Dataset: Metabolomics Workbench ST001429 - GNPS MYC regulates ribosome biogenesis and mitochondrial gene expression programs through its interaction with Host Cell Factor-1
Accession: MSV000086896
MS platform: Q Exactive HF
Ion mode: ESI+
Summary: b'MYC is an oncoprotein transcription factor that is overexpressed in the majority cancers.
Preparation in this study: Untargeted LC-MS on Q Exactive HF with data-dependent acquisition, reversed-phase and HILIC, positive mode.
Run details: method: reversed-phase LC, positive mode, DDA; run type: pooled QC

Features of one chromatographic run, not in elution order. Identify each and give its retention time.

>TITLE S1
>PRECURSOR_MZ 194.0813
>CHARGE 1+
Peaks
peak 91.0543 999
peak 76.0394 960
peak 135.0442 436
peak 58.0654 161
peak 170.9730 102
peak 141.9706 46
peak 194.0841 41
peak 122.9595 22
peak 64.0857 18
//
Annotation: C10H11NO3, seen as [M+H]+; assigned to Phenylacetylglycine, O=C(O)CNC(=O)Cc1ccccc1. Likely class: Carboxylic acids and derivatives. Elutes at 6.0 min.
Structure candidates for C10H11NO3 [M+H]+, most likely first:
  93% Phenylacetylglycine, O=C(O)CNC(=O)Cc1ccccc1
  7% none of these

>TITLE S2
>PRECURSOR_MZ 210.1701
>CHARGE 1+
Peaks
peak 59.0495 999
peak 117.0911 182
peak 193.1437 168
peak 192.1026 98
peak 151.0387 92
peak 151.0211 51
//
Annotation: C9H24NO4+; most likely C9H20O4 as [M+NH4]+. No structure assigned. Likely class: Organooxygen compounds. Elutes at 5.8 min.
Structure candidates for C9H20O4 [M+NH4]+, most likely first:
  14% 1-[2-(2-hydroxypropoxy)propoxy]propan-2-ol, CC(O)COCC(C)OCC(C)O
  12% 3-[3-(3-hydroxypropoxy)propoxy]propan-1-ol, OCCCOCCCOCCCO
  7% 2-[2-(2-hydroxypropoxy)propoxy]propan-1-ol, CC(O)COC(C)COC(C)CO
  67% none of these

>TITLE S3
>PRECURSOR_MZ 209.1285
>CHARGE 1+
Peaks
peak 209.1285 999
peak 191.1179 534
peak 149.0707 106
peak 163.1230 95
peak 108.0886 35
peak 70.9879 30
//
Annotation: The ion is C11H17N2O2+. Elutes at 6.0 min.

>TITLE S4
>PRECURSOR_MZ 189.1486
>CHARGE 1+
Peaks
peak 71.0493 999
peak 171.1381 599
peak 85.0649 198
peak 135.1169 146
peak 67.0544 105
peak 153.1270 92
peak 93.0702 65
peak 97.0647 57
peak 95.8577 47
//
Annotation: C10H21O3+; most likely C10H20O3 as [M+H]+. No structure assigned. Elutes at 6.1 min.

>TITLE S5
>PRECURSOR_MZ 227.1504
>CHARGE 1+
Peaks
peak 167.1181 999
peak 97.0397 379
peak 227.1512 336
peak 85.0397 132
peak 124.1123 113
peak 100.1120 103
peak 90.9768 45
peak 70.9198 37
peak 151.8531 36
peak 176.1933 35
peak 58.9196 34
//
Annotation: C10H19N4O2+; most likely C10H18N4O2 as [M+H]+. No structure assigned. Elutes at 6.3 min.
Structure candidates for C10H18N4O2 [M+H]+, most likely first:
  16% CCCCCC1NC(=O)NC2NC(=O)NC12 (in silico)
  5% CCCCCC12NC(=O)NC1(C)NC(=O)N2
  79% none of these

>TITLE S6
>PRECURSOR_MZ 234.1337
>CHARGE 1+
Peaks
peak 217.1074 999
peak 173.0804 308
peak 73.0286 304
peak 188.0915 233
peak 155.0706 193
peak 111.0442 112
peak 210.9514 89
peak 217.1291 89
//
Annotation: The ion is C10H20NO5+. Elutes at 7.4 min.

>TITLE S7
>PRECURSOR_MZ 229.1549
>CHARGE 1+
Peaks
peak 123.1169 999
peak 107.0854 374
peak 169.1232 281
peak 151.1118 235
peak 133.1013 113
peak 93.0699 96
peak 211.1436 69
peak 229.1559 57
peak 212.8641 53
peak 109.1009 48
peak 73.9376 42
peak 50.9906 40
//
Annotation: C11H21N2O3+; most likely C11H20N2O3 as [M+H]+. No structure assigned. Elutes at 5.8 min.

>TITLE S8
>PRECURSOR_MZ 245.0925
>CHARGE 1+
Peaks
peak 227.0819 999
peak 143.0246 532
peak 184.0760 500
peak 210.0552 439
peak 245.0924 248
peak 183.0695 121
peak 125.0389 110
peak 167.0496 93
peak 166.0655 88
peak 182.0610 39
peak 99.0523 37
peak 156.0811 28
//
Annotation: Formula C13H12N2O3 ([M+H]+), rings plus double bonds: 9. No structure assigned. Elutes at 6.4 min.

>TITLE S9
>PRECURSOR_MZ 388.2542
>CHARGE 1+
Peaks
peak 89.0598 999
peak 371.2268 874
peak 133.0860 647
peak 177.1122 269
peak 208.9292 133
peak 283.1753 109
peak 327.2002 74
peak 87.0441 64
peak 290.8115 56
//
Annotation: C16H34O9, seen as [M+NH4]+; assigned to Octaethylene glycol, OCCOCCOCCOCCOCCOCCOCCOCCO. Likely class: Organooxygen compounds. Elutes at 5.9 min.
Structure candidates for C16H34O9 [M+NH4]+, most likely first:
  92% Octaethylene glycol, OCCOCCOCCOCCOCCOCCOCCOCCO
  8% none of these

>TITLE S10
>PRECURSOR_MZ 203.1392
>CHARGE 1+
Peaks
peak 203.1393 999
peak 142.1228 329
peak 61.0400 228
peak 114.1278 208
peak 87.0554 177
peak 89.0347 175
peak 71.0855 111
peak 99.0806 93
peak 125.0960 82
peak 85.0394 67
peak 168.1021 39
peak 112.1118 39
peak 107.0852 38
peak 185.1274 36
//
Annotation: The ion is C9H19N2O3+. Elutes at 6.4 min.

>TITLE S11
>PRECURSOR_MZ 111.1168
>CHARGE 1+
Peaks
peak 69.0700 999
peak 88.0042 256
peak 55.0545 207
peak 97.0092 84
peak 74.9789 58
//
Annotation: The ion is C8H15+. Elutes at 6.2 min.
